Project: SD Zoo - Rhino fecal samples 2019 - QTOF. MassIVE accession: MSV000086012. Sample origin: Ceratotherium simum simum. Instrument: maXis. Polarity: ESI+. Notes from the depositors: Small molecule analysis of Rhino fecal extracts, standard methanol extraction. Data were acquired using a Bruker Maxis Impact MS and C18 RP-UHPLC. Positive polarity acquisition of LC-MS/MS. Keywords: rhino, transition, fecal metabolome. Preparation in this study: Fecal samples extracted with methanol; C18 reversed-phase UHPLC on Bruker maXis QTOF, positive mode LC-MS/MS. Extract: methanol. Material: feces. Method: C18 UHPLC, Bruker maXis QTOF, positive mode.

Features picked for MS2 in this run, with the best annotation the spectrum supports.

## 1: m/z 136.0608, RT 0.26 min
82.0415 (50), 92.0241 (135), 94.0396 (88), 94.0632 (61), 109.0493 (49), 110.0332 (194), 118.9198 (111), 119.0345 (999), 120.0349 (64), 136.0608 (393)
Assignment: Peaks explained: 119.0345 C5H3N4+, 109.0493 C4H5N4+, 94.0396 C4H4N3+, 92.0241 C4H2N3+. C5H5N5, seen as [M+H]+. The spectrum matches Adenine, [nH]1cnc2c(N)ncnc12 (MSI level 2). Class: Organoheterocyclic compounds / Imidazopyrimidines.

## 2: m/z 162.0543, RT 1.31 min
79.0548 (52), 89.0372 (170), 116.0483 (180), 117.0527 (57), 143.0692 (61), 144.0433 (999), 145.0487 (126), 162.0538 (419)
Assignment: Fragment formulas: 144.0433 C9H6NO+, 116.0483 C8H6N+, 89.0372 C7H5+. Likely formula C9H7NO2 ([M+H]+, ion C9H8NO2+). Estimated probability 1.00.
Structure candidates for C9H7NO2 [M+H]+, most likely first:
  2,4-Quinolinediol, Oc1cc(O)c2ccccc2n1 0.18
  2,8-Quinolinediol, O=c1ccc2cccc(O)c2[nH]1 0.06
  quinoline-2,6-diol, Oc1ccc2nc(O)ccc2c1 0.04
  7-hydroxy-1H-quinolin-2-one, O=c1ccc2ccc(O)cc2[nH]1 0.04
  none of these 0.68

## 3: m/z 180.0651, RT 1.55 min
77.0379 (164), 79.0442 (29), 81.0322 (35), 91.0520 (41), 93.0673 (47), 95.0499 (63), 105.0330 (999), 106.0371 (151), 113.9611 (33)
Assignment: Fragments: 105.0330 C7H5O+, 95.0499 C6H7O+, 77.0379 C6H5+. Ion formula C9H10NO3+; adduct and structure open. Class: Benzene and substituted derivatives. Estimated probability 1.00.
